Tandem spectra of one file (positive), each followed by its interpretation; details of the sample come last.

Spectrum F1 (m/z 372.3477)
≤ 15 %: [89.0599,117.0549 [C5H9O3+],133.0861,327.3366,354.3727]
15–50 %: [106.0865 [C4H12NO2+],283.2638 [C18H35O2+ (C4H11NO lost)]]
> 50 %: [88.0759 [C4H10NO+],311.2948 [C20H39O2+ (C2H7NO lost)],372.3473 [C22H46NO3+ precursor]]
-> C22H46NO3+; most likely C22H45NO3 as [M+H]+. No structure assigned. Estimated probability 0.95. Retention time: 10.7 min.
Possible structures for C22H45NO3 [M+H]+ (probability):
N,N-bis(2-hydroxyethyl)octadecanamide, CCCCCCCCCCCCCCCCCC(=O)N(CCO)CCO: 0.28
2-(2-hydroxyethylamino)ethyl octadecanoate, CCCCCCCCCCCCCCCCCC(=O)OCCNCCO: 0.24
other: 0.48

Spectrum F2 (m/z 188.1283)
≤ 15 %: [79.0546 [C6H7+],81.0702 [C6H9+],86.0603 [C4H8NO+],143.1068 [C8H15O2+ (CH3NO lost)],188.1309]
15–50 %: [83.0858 [C6H11+],107.0858 [C8H11+ (CH7NO3 lost)],142.1229 [C8H16NO+ (CH2O2 lost)]]
> 50 %: [97.1014 [C7H13+ (C2H5NO3 lost)],125.0963 [C8H13O+ (CH5NO2 lost)]]
-> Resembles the [M+H]+ spectrum of Azelaic acid (O=C(O)CCCCCCCC(=O)O, m/z 189.1121); the precursor differs by +HN -O. That gives C9H17NO3 ([M+H]+). Likely change: O replaced by NH (such as acid to amide). The link is tentative. Retention time: 10.8 min.

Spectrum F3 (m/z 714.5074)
≤ 15 %: [79.0545 [C6H7+],83.0858 [C6H11+],93.0701 [C7H9+],97.1013 [C7H13+],109.1014 [C8H13+],121.1013 [C9H13+],135.1171 [C10H15+]]
15–50 %: [81.0702 [C6H9+],95.0857 [C7H11+]]
> 50 %: [573.4883 [C37H65O4+]]
-> Fragments are those of a phosphatidylethanolamine. Mass fits PE 34:3, C39H72NO8P, as [M+H]+. Sum composition; the individual chains are not resolved. Retention time: 10.8 min.

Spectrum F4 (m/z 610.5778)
≤ 15 %: [81.0702,83.0858,85.1015,95.0859,97.1012,109.1013,311.2949 [C20H39O2+]]
15–50 %: [255.2325 [C16H31O2+],610.5784 [C38H76NO4+ precursor]]
> 50 %: [283.2636 [C18H35O2+]]
-> Ion formula C38H76NO4+; adduct and structure open. Estimated probability 1.00. Retention time: 10.8 min.

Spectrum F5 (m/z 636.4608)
≤ 15 %: [83.0858 [C6H11+],85.1014 [C6H13+],97.1014 [C7H13+],495.5002]
15–50 %: [81.0702 [C6H9+],95.0857 [C7H11+],109.1015 [C8H13+]]
> 50 %: [283.2636 [C18H35O2+],309.2794 [C20H37O2+],495.4398]
-> [M+H]+ of PE 28:0, C33H66NO8P (rule-based lipid annotation). Only the total of carbons and double bonds is known. Retention time: 10.8 min.

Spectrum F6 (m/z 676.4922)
≤ 15 %: [83.0858 [C6H11+],85.1014 [C6H13+],97.1014 [C7H13+],109.1015 [C8H13+],111.1171 [C8H15+],121.1015 [C9H13+],123.1170 [C9H15+]]
15–50 %: [81.0702 [C6H9+],95.0857 [C7H11+]]
> 50 %: [535.4724 [C34H63O4+]]
-> [M+H]+ of PE 31:1, C36H70NO8P (rule-based lipid annotation). Sum composition; the individual chains are not resolved. Retention time: 10.8 min.

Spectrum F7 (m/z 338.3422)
15–50 %: [81.0702 [C6H9+],95.0857 [C7H11+],111.1170 [C8H15+],121.1014 [C9H13+],135.1171 [C10H15+],303.3052 [C22H39+ (H2O + NH3 lost)],321.3156 [C22H41O+ (NH3 lost)]]
> 50 %: [83.0858 [C6H11+],97.1014 [C7H13+],338.3422 [C22H44NO+ precursor]]
-> C22H44NO+; most likely C22H43NO as [M+H]+. No structure assigned. Estimated probability 0.96. Retention time: 11.2 min.

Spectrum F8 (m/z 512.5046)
≤ 15 %: [81.0702,83.0857,109.1013 [C8H13+],256.2640 [C16H34NO+],512.5027 [C32H66NO3+ precursor]]
15–50 %: [95.0857 [C7H11+],228.2327 [C14H30NO+],266.2852 [C18H36N+],284.2957 [C18H38NO+]]
> 50 %: [494.4941 [C32H64NO2+ (H2O lost)]]
-> Lipid Cer 32:0;O2 (C32H65NO3, [M+H]+), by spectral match. Retention time: 11.2 min.

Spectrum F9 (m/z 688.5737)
≤ 15 %: [81.0702 [C6H9+],83.0859 [C6H11+],95.0857 [C7H11+],97.1014 [C7H13+]]
15–50 %: [242.2484 [C15H32NO+],266.2847 [C18H36N+],284.2953 [C18H38NO+],526.5202 [C33H68NO3+],547.4731]
> 50 %: [508.5097 [C33H66NO2+]]
-> Ion formula C39H78NO8+; adduct and structure open. Estimated probability 0.99. Retention time: 11.3 min.

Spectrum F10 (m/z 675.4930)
≤ 15 %: [81.0706 [C6H9+],109.1013 [C8H13+],128.0321 [C3H7NNaO3+],348.2513 [C19H35NNaO3+],357.2800 [C24H37O2+],417.2744 [C22H38N2NaO4+],435.2841 [C22H40N2NaO5+],588.4612 [C34H63NNaO5+ (C3H5NO2 lost)],657.4832 [C37H66N2NaO6+ (H2O lost)]]
> 50 %: [675.4932 [C37H68N2NaO7+ precursor]]
-> C37H68N2NaO7+; most likely C37H68N2O7 as [M+Na]+. No structure assigned. Estimated probability 0.94. Retention time: 11.3 min.
Possible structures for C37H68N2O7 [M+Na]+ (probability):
CC(C)CCCCCCCC=CCCC(=O)OC(CCCCCCCCCCCC(C)C)CC(=O)NCC(=O)NC(CO)C(=O)O: 0.48
CCCCCC=CCCCCCCCC(=O)OC(CCCCCCCC)CCCCCCCC(=O)NCC(=O)NC(CO)C(=O)O: 0.12
other: 0.40

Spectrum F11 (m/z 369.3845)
≤ 15 %: [81.0701 [C6H9+],95.0857 [C7H11+],109.1013 [C8H13+],135.1170 [C10H15+],149.1328 [C11H17+],175.1484 [C13H19+]]
15–50 %: [147.1170 [C11H15+],161.1327 [C12H17+]]
> 50 %: [324.3266 [C21H42NO+ (C2H7N lost)],369.3847 [C23H49N2O+ precursor]]
-> C23H49N2O+; most likely C23H48N2O as [M+H]+. No structure assigned. Estimated probability 0.94. Retention time: 11.6 min.
Possible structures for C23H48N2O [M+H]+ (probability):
Stearamidopropyl dimethylamine, CCCCCCCCCCCCCCCCCC(=O)NCCCN(C)C: 0.24
N-[3-(dimethylamino)propyl]-16-methylheptadecanamide, CC(C)CCCCCCCCCCCCCCC(=O)NCCCN(C)C: 0.06
other: 0.70

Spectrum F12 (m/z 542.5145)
≤ 15 %: [256.2641 [C16H34NO+],302.0605]
15–50 %: [81.0701 [C6H9+],95.0857 [C7H11+],252.2693 [C17H34N+],270.2794 [C17H36NO+],301.0602,303.0574,506.4946 [C33H64NO2+ (2 H2O lost)]]
> 50 %: [524.5042 [C33H66NO3+ (H2O lost)]]
-> C33H68NO4+; most likely C33H67NO4 as [M+H]+. No structure assigned. Likely class: Sphingolipids. Estimated probability 0.95. Retention time: 12.1 min.

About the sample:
MS platform: Q Exactive
Study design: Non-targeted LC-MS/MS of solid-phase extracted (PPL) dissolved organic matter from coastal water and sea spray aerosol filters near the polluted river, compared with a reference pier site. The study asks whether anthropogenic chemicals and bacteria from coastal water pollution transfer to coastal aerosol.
Run type: blank
Project: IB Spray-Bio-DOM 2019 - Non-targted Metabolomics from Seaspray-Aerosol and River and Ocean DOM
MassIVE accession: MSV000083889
